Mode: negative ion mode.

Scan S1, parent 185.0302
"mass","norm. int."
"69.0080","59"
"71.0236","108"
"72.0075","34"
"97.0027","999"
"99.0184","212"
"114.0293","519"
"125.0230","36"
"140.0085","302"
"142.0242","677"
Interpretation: Best ion formula, uncertain: C5H5N4O4-. Estimated probability 0.80. Observed at 370 s. Energy setting: 30.

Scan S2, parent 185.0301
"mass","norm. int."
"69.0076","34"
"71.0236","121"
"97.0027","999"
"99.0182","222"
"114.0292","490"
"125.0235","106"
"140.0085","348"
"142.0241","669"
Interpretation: Best ion formula, uncertain: C5H5N4O4-. Estimated probability 0.80. Observed at 373 s. Energy setting: 30.

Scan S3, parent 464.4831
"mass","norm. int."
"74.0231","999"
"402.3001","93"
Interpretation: Unassigned. Observed at 375 s. Energy setting: 30.

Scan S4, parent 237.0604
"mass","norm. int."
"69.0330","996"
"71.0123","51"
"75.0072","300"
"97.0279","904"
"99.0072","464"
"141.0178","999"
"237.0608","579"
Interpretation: Ion formula C8H13O8-; adduct and structure open. Estimated probability 1.00. Observed at 382 s. Energy setting: 30.

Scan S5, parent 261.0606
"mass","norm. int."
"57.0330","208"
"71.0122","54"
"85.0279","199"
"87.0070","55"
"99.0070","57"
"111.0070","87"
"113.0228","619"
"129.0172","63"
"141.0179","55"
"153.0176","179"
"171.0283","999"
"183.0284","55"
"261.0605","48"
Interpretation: Likely formula C10H14O8 ([M-H]-, ion C10H13O8-). Estimated probability 0.90. Observed at 380 s. Energy setting: 30.

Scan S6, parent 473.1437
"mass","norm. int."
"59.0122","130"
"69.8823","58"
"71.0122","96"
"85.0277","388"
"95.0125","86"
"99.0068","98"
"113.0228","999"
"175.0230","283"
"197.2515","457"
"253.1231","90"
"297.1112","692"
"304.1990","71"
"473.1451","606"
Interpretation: Ion formula C24H25O10-; adduct and structure open. Estimated probability 0.99. Observed at 368 s. Energy setting: 30.

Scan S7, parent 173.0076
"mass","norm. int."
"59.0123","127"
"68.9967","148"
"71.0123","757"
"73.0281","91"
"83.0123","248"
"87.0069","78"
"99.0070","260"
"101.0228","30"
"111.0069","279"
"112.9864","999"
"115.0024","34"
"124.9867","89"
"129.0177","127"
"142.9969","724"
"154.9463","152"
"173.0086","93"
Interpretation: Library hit: Dehydroascorbic acid; C6H6O6; [M-H]-; O=C1OC(C(O)CO)C(=O)C1=O. Observed at 384 s. Energy setting: 30.

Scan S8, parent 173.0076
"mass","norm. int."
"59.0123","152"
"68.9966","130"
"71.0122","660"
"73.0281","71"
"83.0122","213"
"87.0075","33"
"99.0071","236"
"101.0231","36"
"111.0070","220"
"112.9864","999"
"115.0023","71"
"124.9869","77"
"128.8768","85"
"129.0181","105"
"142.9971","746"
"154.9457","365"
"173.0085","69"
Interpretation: Level 2: Dehydroascorbic acid | C6H6O6 | [M-H]- | O=C1OC(C(O)CO)C(=O)C1=O. Observed at 391 s. Energy setting: 30.

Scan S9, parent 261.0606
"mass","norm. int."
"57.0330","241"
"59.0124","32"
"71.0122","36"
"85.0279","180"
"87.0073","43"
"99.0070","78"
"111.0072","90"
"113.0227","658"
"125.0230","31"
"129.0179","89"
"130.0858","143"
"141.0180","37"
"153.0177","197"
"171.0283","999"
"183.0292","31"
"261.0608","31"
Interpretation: Likely formula C10H14O8 ([M-H]-, ion C10H13O8-). Estimated probability 0.90. Observed at 387 s. Energy setting: 30.

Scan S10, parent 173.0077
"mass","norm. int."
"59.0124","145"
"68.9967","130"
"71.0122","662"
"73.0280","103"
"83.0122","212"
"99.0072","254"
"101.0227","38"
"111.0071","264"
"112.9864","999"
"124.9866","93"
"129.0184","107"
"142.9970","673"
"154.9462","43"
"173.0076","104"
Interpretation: [M-H]-, C6H6O6, O=C1OC(C(O)CO)C(=O)C1=O, Dehydroascorbic acid [level 2]. Observed at 380 s. Energy setting: 30.

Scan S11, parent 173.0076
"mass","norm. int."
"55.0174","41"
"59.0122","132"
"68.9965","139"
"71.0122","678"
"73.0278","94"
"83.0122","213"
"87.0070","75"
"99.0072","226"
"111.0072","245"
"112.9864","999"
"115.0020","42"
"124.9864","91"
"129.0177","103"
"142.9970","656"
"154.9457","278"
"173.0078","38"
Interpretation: Level 2: Dehydroascorbic acid | C6H6O6 | [M-H]- | O=C1OC(C(O)CO)C(=O)C1=O. Observed at 387 s. Energy setting: 30.

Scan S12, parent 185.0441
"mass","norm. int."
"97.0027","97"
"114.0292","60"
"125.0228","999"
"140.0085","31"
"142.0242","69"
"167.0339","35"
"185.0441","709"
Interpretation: Level 4: C8H9O5-. Observed at 380 s. Energy setting: 30.

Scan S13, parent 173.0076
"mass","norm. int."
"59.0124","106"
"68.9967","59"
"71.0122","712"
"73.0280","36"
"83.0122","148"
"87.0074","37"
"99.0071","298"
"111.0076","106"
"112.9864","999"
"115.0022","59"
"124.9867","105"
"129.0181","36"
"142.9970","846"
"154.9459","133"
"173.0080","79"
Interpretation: [M-H]-, C6H6O6, O=C1OC(C(O)CO)C(=O)C1=O, Dehydroascorbic acid [level 2]. Observed at 373 s. Energy setting: 30.

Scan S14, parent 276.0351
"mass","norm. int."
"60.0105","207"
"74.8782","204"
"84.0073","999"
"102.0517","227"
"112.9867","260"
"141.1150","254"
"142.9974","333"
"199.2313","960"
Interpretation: No annotation. Observed at 369 s. Energy setting: 30.

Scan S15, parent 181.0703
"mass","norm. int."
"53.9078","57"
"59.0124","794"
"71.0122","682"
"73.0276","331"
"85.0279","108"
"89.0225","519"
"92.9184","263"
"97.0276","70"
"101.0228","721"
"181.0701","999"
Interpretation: [M-H]- of C6H14O6. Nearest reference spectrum Mannitol, OCC(O)C(O)C(O)C(O)CO; the fit is partial, so an isomer is as likely. Observed at 390 s. Energy setting: 30.

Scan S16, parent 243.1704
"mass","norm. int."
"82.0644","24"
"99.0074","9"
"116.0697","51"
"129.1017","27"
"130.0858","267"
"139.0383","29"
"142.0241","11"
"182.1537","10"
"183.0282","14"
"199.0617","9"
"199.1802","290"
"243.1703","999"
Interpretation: Ion formula C12H23N2O3-; adduct and structure open. Estimated probability 1.00. Observed at 369 s. Energy setting: 30.

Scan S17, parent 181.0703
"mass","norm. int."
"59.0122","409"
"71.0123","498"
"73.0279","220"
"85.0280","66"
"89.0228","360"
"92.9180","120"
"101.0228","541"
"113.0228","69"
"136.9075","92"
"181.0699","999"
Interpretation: Level 3: C6H14O6 | [M-H]- | Mannitol or isomer | OCC(O)C(O)C(O)C(O)CO. Observed at 386 s. Energy setting: 30.

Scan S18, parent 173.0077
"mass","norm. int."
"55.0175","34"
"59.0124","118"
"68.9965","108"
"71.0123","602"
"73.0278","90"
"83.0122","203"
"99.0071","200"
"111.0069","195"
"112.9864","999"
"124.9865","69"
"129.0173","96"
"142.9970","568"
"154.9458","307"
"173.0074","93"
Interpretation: Neutral formula C6H6O6 ([M-H]-); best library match Dehydroascorbic acid, SMILES O=C1OC(C(O)CO)C(=O)C1=O. Observed at 394 s. Energy setting: 30.

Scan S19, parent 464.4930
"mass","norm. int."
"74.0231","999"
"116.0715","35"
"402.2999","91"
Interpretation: Not annotated. Observed at 376 s. Energy setting: 30.

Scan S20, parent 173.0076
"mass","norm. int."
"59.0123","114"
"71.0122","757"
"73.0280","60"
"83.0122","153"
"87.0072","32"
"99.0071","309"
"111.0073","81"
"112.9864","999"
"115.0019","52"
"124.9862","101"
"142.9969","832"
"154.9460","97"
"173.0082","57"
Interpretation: [M-H]-, C6H6O6, O=C1OC(C(O)CO)C(=O)C1=O, Dehydroascorbic acid [level 2]. Observed at 369 s. Energy setting: 30.

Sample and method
Organism or sample type: Homo sapiens
Acquired on: Thermo Q Exactive Plus Orbitrap
Run details: material: jejunum lumen supernatant; method: HILIC, negative mode; time: time point 7; factor: Time point 7
Project: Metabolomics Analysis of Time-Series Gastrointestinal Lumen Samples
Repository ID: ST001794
